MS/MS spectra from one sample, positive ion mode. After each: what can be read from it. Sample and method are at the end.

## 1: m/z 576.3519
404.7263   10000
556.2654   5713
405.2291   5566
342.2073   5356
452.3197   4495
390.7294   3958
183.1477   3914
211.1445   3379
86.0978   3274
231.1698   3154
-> Not annotated. It comes off at 4.2 min.

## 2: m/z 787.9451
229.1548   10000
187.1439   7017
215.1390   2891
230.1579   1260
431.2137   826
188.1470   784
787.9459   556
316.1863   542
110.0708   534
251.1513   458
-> No confident match or formula. It comes off at 4.4 min.

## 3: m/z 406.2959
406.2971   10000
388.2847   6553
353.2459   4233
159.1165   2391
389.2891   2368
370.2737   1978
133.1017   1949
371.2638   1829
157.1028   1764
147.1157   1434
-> Unassigned. It comes off at 4.2 min.

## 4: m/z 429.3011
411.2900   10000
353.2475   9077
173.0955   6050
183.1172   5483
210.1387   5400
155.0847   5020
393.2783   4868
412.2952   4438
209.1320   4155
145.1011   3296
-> Ion formula C27H41O4+; adduct and structure open. Likely class: Steroids and steroid derivatives. It comes off at 6.4 min.
Assigned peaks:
411.2900 C27H39O3+ loss of H2O
393.2783 C27H37O2+ loss of 2 H2O
353.2475 C24H33O2+ loss of C3H8O2
210.1387 C16H18+•
209.1320 C16H17+
183.1172 C14H15+
173.0955 C12H13O+
155.0847 C12H11+
145.1011 C11H13+

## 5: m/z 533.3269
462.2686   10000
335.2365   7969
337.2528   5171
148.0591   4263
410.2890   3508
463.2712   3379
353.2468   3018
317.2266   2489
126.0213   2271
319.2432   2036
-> [M+NH4]+ of C26H45NO7S: Taurocholic acid, CC(CCC(=O)NCCS(=O)(=O)O)C1CCC2C3C(O)CC4CC(O)CCC4(C)C3CC(O)C12C, or an isomer much like it. Likely class: Steroids and steroid derivatives. It comes off at 4.4 min.
Structure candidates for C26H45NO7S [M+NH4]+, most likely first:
Taurocholic acid, CC(CCC(=O)NCCS(=O)(=O)O)C1CCC2C3C(O)CC4CC(O)CCC4(C)C3CC(O)C12C: 48%
CC(CCC(=O)NCCS(=O)(=O)O)C1CCC2C3(O)CCC4CC(O)CCC4(C)C3CC(O)C12C: 19%
CC(CCC(=O)NCCS(=O)(=O)O)C1CCC2C3CC(O)C4CC(O)CCC4(C)C3CC(O)C12C: 5%
CC1CC(O)CC2CC(O)C3C(CC(O)C4(C)C(C(C)CCC(=O)NCCS(=O)(=O)O)CCC34)C12: 4%
something else: 24%
Assigned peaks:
462.2686 C26H40NO4S+ loss of H9NO3
410.2890 C23H40NO5+ loss of C3H9NO2S
319.2432 C21H35S+
317.2266 C16H33N2O2S+
148.0591 C5H10NO4+
126.0213 C2H8NO3S+

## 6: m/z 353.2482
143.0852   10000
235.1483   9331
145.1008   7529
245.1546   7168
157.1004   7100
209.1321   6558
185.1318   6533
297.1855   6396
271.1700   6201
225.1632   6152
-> Ion formula C24H33O2+; adduct and structure open. Likely class: Steroids and steroid derivatives. Possibly formed in the source. It comes off at 4.9 min.
Assigned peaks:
297.1855 C20H25O2+ loss of C4H8
271.1700 C18H23O2+ loss of C6H10
235.1483 C18H19+ loss of C6H14O2
225.1632 C17H21+ loss of C7H12O2
209.1321 C16H17+ loss of C8H16O2
185.1318 C14H17+ loss of C10H16O2
157.1004 C12H13+ loss of C12H20O2
145.1008 C11H13+
143.0852 C11H11+

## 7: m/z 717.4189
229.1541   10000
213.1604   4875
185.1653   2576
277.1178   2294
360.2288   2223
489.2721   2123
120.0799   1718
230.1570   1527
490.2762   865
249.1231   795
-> Ion C36H57N6O9+, likely [M+H]+ of C36H56N6O9; structure open. It comes off at 4.0 min.
Assigned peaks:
489.2721 C25H37N4O6+
249.1231 C13H17N2O3+
229.1541 C11H21N2O3+
213.1604 C11H21N2O2+
185.1653 C10H21N2O+

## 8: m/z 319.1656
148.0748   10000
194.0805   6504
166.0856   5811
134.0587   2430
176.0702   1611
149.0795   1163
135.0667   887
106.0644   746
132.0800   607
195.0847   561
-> Ion C17H23N2O4+, likely [M+H]+ of C17H22N2O4; structure open. It comes off at 3.9 min.
Assigned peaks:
194.0805 C10H12NO3+ loss of C7H11NO
176.0702 C10H10NO2+ loss of C7H13NO2
166.0856 C9H12NO2+ loss of C8H11NO2
148.0748 C9H10NO+ loss of C8H13NO3
134.0587 C8H8NO+ loss of C9H15NO3
132.0800 C9H10N+ loss of C8H13NO4
106.0644 C7H8N+

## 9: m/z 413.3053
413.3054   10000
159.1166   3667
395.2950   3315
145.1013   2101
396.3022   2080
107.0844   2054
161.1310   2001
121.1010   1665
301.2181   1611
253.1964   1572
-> Ion formula C27H41O3+; adduct and structure open. Likely class: Steroids and steroid derivatives. It comes off at 5.1 min.
Assigned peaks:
413.3054 C27H41O3+ precursor
396.3022 C27H40O2+•
395.2950 C27H39O2+ loss of H2O
159.1166 C12H15+
145.1013 C11H13+
121.1010 C9H13+
107.0844 C8H11+

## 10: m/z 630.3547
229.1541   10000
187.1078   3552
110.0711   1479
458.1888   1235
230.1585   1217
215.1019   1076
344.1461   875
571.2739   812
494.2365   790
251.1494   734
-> Unassigned. It comes off at 4.3 min.

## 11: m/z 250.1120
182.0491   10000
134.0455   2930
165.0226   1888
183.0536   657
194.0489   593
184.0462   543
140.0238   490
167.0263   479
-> Ion C11H16N5S+, likely [M+H]+ of C11H15N5S; structure open. Likely class: Imidazopyrimidines. It comes off at 4.5 min.
Structure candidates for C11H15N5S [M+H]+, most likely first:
N-(3-methylbut-2-enyl)-2-methylsulfanyl-7H-purin-6-amine, CSc1nc(NCC=C(C)C)c2[nH]cnc2n1: 34%
something else: 66%
Assigned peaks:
194.0489 C7H8N5S+ loss of C4H8
182.0491 C6H8N5S+ loss of C5H8
165.0226 C6H5N4S+ loss of C5H11N
134.0455 C5H4N5+ loss of C6H12S

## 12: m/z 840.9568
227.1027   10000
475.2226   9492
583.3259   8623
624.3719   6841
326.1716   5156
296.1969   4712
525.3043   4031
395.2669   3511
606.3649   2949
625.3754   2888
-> No confident match or formula. It comes off at 4.5 min.

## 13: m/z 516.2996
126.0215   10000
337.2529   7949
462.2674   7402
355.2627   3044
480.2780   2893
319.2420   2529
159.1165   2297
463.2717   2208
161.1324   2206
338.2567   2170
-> Ion C26H46NO7S+, likely [M+H]+ of C26H45NO7S; structure open. Likely class: Steroids and steroid derivatives. It comes off at 4.0 min.
Structure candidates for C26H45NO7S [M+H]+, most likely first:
taurohyocholic acid, CC(CCC(=O)NCCS(=O)(=O)O)C1CCC2C3C(O)C(O)C4CC(O)CCC4(C)C3CCC12C: 30%
CC(CCC(=O)NCCS(=O)(=O)O)C1CCC2C3(O)CCC4CC(O)CCC4(C)C3CC(O)C12C: 5%
CC(CCC(=O)NCCS(=O)(=O)O)C1CCC2C3CC(O)C4CC(O)CCC4(C)C3CC(O)C12C: 3%
something else: 62%
Assigned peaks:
480.2780 C26H42NO5S+ loss of 2 H2O
462.2674 C26H40NO4S+ loss of 3 H2O
355.2627 C24H35O2+ loss of C2H11NO5S
337.2529 C24H33O+ loss of C2H13NO6S
319.2420 C24H31+ loss of C2H15NO7S
161.1324 C12H17+
159.1165 C12H15+
126.0215 C2H8NO3S+

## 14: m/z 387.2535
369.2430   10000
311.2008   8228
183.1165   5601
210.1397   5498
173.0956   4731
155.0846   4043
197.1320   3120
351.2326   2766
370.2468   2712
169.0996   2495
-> Ion formula C24H35O4+; adduct and structure open. Likely class: Steroids and steroid derivatives. It comes off at 5.4 min.
Assigned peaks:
369.2430 C24H33O3+ loss of H2O
351.2326 C24H31O2+ loss of 2 H2O
311.2008 C21H27O2+ loss of C3H8O2
210.1397 C16H18+•
197.1320 C15H17+ loss of C9H18O4
183.1165 C14H15+
173.0956 C12H13O+
155.0846 C12H11+

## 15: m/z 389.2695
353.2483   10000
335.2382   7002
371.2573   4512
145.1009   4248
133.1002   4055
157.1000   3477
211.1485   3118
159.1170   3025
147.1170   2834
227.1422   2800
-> Ion formula C24H37O4+; adduct and structure open. Likely class: Steroids and steroid derivatives. Possibly formed in the source. It comes off at 4.9 min.
Assigned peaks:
371.2573 C24H35O3+ loss of H2O
353.2483 C24H33O2+ loss of 2 H2O
227.1422 C16H19O+ loss of C8H18O3
211.1485 C16H19+ loss of C8H18O4
159.1170 C12H15+
157.1000 C12H13+
147.1170 C11H15+
145.1009 C11H13+
133.1002 C10H13+

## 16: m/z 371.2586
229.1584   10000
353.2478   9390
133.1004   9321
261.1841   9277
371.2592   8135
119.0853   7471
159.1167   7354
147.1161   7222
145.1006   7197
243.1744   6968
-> Ion formula C24H35O3+; adduct and structure open. Possibly formed in the source. It comes off at 4.9 min.
Assigned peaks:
371.2592 C24H35O3+ precursor
353.2478 C24H33O2+ loss of H2O
261.1841 C17H25O2+ loss of C7H10O
243.1744 C17H23O+ loss of C7H12O2
229.1584 C16H21O+ loss of C8H14O2
159.1167 C12H15+
147.1161 C11H15+
145.1006 C11H13+
133.1004 C10H13+
119.0853 C9H11+

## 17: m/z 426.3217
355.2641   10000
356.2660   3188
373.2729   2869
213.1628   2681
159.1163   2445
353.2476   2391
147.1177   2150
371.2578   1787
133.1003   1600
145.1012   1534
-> [M+NH4]+ of C24H40O5: cholic acid, CC(CCC(=O)O)C1CCC2C3C(O)CC4CC(O)CCC4(C)C3CC(O)C12C, or an isomer much like it. Likely class: Steroids and steroid derivatives. It comes off at 4.6 min.
Structure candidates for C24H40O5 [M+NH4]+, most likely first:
cholic acid, CC(CCC(=O)O)C1CCC2C3C(O)CC4CC(O)CCC4(C)C3CC(O)C12C: 43%
Muricholic acid, CC(CCC(=O)O)C1CCC2C3C(O)C(O)C4CC(O)CCC4(C)C3CCC12C: 10%
CC(CCC(=O)O)C1C(O)CC2C3C(O)CC4CCCCC4(C)C3CC(O)C21C: 7%
CC(CCC(=O)O)C1CC(O)C2C3CCC4CC(O)CCC4(C)C3C(O)CC12C: 5%
1,3,12-Trihydroxycholan-24-oic acid, CC(CCC(=O)O)C1CCC2C3CCC4CC(O)CC(O)C4(C)C3CC(O)C12C: 4%
something else: 31%
Assigned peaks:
373.2729 C24H37O3+ loss of 2 H2O + NH3
355.2641 C24H35O2+ loss of H9NO3
213.1628 C16H21+
159.1163 C12H15+
145.1012 C11H13+
133.1003 C10H13+

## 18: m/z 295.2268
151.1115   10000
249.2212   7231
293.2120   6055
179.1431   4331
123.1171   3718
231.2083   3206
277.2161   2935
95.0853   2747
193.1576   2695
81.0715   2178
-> Ion formula C18H31O3+; adduct and structure open. It comes off at 6.3 min.
Assigned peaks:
277.2161 C18H29O2+ loss of H2O
249.2212 C17H29O+ loss of CH2O2
193.1576 C13H21O+ loss of C5H10O2
179.1431 C12H19O+ loss of C6H12O2
151.1115 C10H15O+ loss of C8H16O2
123.1171 C9H15+ loss of C9H16O3
95.0853 C7H11+

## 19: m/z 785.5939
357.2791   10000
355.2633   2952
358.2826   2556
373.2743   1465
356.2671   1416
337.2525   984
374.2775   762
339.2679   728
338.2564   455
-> Ion formula C48H81O8+; adduct and structure open. Likely class: Steroids and steroid derivatives. It comes off at 6.0 min.
Structure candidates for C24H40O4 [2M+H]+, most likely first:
Deoxycholic acid, CC(CCC(=O)O)C1CCC2C3CCC4CC(O)CCC4(C)C3CC(O)C12C: 30%
ChenoDeoxyCholic acid, CC(CCC(=O)O)C1CCC2C3C(O)CC4CC(O)CCC4(C)C3CCC12C: 13%
Hyodeoxycholic acid, CC(CCC(=O)O)C1CCC2C3CC(O)C4CC(O)CCC4(C)C3CCC12C: 5%
CC(CCC(=O)O)C1CCC2C3CCC4CC(O)CCC4(C)C3C(O)CC12C: 4%
1beta,3alpha-Dihydroxy-5beta-cholan-24-oic Acid, CC(CCC(=O)O)C1CCC2C3CCC4CC(O)CC(O)C4(C)C3CCC12C: 3%
something else: 45%
Assigned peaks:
373.2743 C24H37O3+
357.2791 C24H37O2+
355.2633 C24H35O2+
339.2679 C24H35O+
337.2525 C24H33O+

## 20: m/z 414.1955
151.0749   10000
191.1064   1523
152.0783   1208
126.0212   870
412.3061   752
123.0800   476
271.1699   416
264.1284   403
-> Ion formula C20H32NO6S+; adduct and structure open. Likely class: Benzopyrans. It comes off at 4.2 min.
Assigned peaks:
271.1699 C18H23O2+ loss of C2H9NO4S
191.1064 C12H15O2+
151.0749 C9H11O2+
126.0212 C2H8NO3S+
123.0800 C8H11O+

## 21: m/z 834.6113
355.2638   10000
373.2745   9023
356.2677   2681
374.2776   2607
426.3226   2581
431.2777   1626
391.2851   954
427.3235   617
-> Ion formula C48H84NO10+; adduct and structure open. Likely class: Steroids and steroid derivatives. It comes off at 5.3 min.
Assigned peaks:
431.2777 C26H39O5+
426.3226 C24H44NO5+
373.2745 C24H37O3+
355.2638 C24H35O2+

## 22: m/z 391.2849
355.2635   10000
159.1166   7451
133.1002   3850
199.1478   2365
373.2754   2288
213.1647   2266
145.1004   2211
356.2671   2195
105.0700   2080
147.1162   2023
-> Ion C24H39O4+, likely [M+H]+ of C24H38O4; structure open. It comes off at 5.5 min.
Structure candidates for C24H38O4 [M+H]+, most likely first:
CC(CCC(=O)O)C1CCC2C3CC(=O)C4CC(O)CCC4(C)C3CCC12C: 9%
3beta,7beta-Dihydroxychol-5-en-24-oic Acid, CC(CCC(=O)O)C1CCC2C3C(O)C=C4CC(O)CCC4(C)C3CCC12C: 5%
something else: 86%
Assigned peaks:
355.2635 C24H35O2+ loss of 2 H2O
199.1478 C15H19+ loss of C9H20O4
159.1166 C12H15+
147.1162 C11H15+
145.1004 C11H13+
133.1002 C10H13+
105.0700 C8H9+

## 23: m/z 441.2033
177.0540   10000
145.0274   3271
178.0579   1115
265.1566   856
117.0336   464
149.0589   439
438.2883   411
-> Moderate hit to Diferuloyl putrescine, COc1cc(C=CC(=O)NCCCCNC(=O)C=Cc2ccc(O)c(OC)c2)ccc1O; C24H28N2O6 as [M+H]+. The formula is firmer than the structure. It comes off at 4.1 min.
Assigned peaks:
265.1566 C19H21O+ loss of C5H8N2O5
177.0540 C10H9O3+
149.0589 C9H9O2+
145.0274 C9H5O2+
117.0336 C8H5O+

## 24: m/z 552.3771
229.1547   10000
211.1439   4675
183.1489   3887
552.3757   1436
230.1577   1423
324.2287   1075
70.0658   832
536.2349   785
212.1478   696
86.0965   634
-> Ion C28H50N5O6+, likely [M+H]+ of C28H49N5O6; structure open. Likely class: Carboxylic acids and derivatives. It comes off at 4.1 min.
Structure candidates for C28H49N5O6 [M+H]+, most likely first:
CC(C)CC(N)C(=O)N1CCCC1C(=O)NC(CC(C)C)C(=O)N1CCCC1C(=O)NC(CC(C)C)C(=O)O: 33%
CCC(C)C(N)C(=O)N1CCCC1C(=O)NC(C(=O)N1CCCC1C(=O)NC(C(=O)O)C(C)CC)C(C)CC (in silico): 10%
something else: 57%
Assigned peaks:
552.3757 C28H50N5O6+ precursor
229.1547 C11H21N2O3+
211.1439 C11H19N2O2+
183.1489 C10H19N2O+
86.0965 C5H12N+
70.0658 C4H8N+

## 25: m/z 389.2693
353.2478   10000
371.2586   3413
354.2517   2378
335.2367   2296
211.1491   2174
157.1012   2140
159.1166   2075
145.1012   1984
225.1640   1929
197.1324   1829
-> [M+H-2H2O]+ of 3alpha,6beta,7beta,12alpha-Tetrahydroxy-5beta-cholan-24-oic Acid (C24H40O6); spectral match. OC(=O)CCC(C)C1CCC2C3C(O)C(O)C4CC(O)CCC4(C)C3CC(O)C12C Could also be 1beta-Hydroxycholic acid (CC(CCC(=O)O)C1CCC2C3C(O)CC4CC(O)CC(O)C4(C)C3CC(O)C12C). It comes off at 4.3 min.
Assigned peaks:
371.2586 C24H35O3+ loss of H2O
353.2478 C24H33O2+ loss of 2 H2O
335.2367 C24H31O+ loss of 3 H2O
225.1640 C17H21+ loss of C7H16O4
197.1324 C15H17+ loss of C9H20O4
159.1166 C12H15+
157.1012 C12H13+
145.1012 C11H13+

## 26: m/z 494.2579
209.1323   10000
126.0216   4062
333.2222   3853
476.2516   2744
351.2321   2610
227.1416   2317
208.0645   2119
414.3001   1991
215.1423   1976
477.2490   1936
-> Ion formula C26H40NO6S+; adduct and structure open. Likely class: Steroids and steroid derivatives. It comes off at 4.4 min.
Structure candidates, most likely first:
CC(CCC(=O)NCCS(=O)(=O)O)C1CCC2C3C(O)CC4=CC(=O)CCC4(C)C3CC(O)C12C as [M+H-H2O]+ (in silico): 12%
CC(CCC(=O)NCCS(=O)(=O)O)C1CCC2C3C=CC4=CC(=O)CCC4(C)C3CC(O)C12C as [M+H]+ (in silico): 9%
something else: 79%
Assigned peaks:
414.3001 C26H40NO3+ loss of SO3
351.2321 C24H31O2+ loss of C2H9NO4S
227.1416 C16H19O+
215.1423 C15H19O+
209.1323 C16H17+
126.0216 C2H8NO3S+

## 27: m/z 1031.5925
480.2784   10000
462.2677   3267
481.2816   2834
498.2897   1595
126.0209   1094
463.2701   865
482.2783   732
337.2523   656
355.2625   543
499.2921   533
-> Ion formula C52H91N2O14S2+; adduct and structure open. Likely class: Steroids and steroid derivatives. It comes off at 4.0 min.
Structure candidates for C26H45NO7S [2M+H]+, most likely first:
taurohyocholic acid, CC(CCC(=O)NCCS(=O)(=O)O)C1CCC2C3C(O)C(O)C4CC(O)CCC4(C)C3CCC12C: 30%
something else: 70%
Assigned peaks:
482.2783 C22H44NO8S+
355.2625 C24H35O2+

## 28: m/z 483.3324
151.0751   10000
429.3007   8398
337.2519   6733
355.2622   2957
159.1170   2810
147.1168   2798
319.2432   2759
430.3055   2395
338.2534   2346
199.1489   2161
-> Ion formula C27H47O7+; adduct and structure open. Likely class: Steroids and steroid derivatives. It comes off at 4.6 min.
Structure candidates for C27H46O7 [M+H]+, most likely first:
CC(CCC(=O)OCC(O)CO)C1CCC2C3C(O)C(O)C4CC(O)CCC4(C)C3CCC12C (in silico): 12%
CC(CCC(=O)OCC(O)CO)C1CCC2C3C(O)CC4CC(O)CCC4(C)C3CC(O)C12C (in silico): 7%
something else: 81%
Assigned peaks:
429.3007 C27H41O4+ loss of 3 H2O
355.2622 C24H35O2+ loss of C3H12O5
337.2519 C24H33O+ loss of C3H14O6
159.1170 C12H15+
151.0751 C9H11O2+
147.1168 C11H15+

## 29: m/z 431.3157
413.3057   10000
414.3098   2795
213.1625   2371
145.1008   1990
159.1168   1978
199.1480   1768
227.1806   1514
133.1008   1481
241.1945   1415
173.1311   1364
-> Level 2: C27H46O6 | [M+H-2H2O]+ | CC(CCCC(CO)C(=O)O)C1CCC2C3C(O)CC4CC(O)CCC4(C)C3CC(O)C12C. It comes off at 4.7 min.
Assigned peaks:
413.3057 C27H41O3+ loss of H2O
241.1945 C18H25+ loss of C9H18O4
213.1625 C16H21+
199.1480 C15H19+
173.1311 C13H17+
159.1168 C12H15+
145.1008 C11H13+
133.1008 C10H13+

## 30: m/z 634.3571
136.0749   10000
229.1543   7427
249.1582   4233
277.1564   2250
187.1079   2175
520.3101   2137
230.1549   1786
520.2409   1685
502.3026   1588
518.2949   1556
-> Unassigned. It comes off at 4.3 min.

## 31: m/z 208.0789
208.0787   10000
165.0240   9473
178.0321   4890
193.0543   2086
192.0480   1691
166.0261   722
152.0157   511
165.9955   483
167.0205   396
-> Ion C11H14NOS+, likely [M+H]+ of C11H13NOS; structure open. It comes off at 5.1 min.
Assigned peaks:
208.0787 C11H14NOS+ precursor
193.0543 C10H11NOS+•
192.0480 C10H10NOS+ loss of CH4
178.0321 C9H8NOS+ loss of C2H6
165.0240 C8H7NOS+•
152.0157 C7H6NOS+ loss of C4H8

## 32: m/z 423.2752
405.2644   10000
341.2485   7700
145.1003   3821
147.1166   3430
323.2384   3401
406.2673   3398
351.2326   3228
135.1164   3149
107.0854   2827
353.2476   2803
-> Ion C24H39O6+, likely [M+H]+ of C24H38O6; structure open. It comes off at 5.1 min.
Assigned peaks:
405.2644 C24H37O5+ loss of H2O
351.2326 C24H31O2+ loss of H8O4
341.2485 C23H33O2+ loss of CH6O4
147.1166 C11H15+
145.1003 C11H13+
135.1164 C10H15+
107.0854 C8H11+

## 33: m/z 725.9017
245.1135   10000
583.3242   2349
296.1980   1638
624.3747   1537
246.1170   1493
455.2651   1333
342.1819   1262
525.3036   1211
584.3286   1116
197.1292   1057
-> No annotation. It comes off at 4.2 min.

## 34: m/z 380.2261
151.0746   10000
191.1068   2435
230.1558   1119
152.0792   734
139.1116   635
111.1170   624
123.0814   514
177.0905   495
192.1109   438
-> Ion C21H34NO3S+, likely [M+H]+ of C21H33NO3S; structure open. It comes off at 5.7 min.
Structure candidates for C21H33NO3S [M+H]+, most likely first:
CSCCNC(=O)C(C)CCCC1(C)CCc2cc(O)c(C)c(C)c2O1 (in silico): 20%
something else: 80%
Assigned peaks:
230.1558 C12H24NOS+ loss of C9H10O2
191.1068 C12H15O2+ loss of C9H19NOS
177.0905 C11H13O2+
151.0746 C9H11O2+
139.1116 C9H15O+
111.1170 C8H15+

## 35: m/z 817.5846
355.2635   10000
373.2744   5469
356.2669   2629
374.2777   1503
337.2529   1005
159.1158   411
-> Ion formula C48H81O10+; adduct and structure open. Likely class: Steroids and steroid derivatives. It comes off at 4.8 min.
Structure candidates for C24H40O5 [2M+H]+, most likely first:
cholic acid, CC(CCC(=O)O)C1CCC2C3C(O)CC4CC(O)CCC4(C)C3CC(O)C12C: 30%
something else: 70%
Assigned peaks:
373.2744 C24H37O3+
355.2635 C24H35O2+
337.2529 C24H33O+
159.1158 C12H15+

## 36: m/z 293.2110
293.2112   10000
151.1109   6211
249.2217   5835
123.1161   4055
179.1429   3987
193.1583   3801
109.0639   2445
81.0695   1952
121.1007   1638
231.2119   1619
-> Ion formula C18H29O3+; adduct and structure open. It comes off at 6.3 min.
Assigned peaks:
293.2112 C18H29O3+ precursor
249.2217 C17H29O+ loss of CO2
193.1583 C13H21O+ loss of C5H8O2
179.1429 C12H19O+ loss of C6H10O2
151.1109 C10H15O+ loss of C8H14O2
123.1161 C9H15+ loss of C9H14O3
121.1007 C9H13+ loss of C9H16O3
109.0639 C7H9O+ loss of C11H20O2
81.0695 C6H9+

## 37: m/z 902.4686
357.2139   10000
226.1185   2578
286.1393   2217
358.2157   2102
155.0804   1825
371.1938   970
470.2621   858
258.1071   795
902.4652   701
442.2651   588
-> Not annotated. It comes off at 4.0 min.

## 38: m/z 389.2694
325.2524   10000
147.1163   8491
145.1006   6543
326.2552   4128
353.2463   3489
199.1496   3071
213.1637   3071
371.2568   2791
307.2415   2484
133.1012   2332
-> Ion formula C24H37O4+; adduct and structure open. Likely class: Steroids and steroid derivatives. It comes off at 5.7 min.
Assigned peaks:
371.2568 C24H35O3+ loss of H2O
353.2463 C24H33O2+ loss of 2 H2O
325.2524 C23H33O+ loss of CH2O2 + H2O
307.2415 C23H31+ loss of CH6O4
213.1637 C16H21+ loss of C8H16O4
147.1163 C11H15+
145.1006 C11H13+
133.1012 C10H13+

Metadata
Organism: Mus musculus
Instrument: impact
Method: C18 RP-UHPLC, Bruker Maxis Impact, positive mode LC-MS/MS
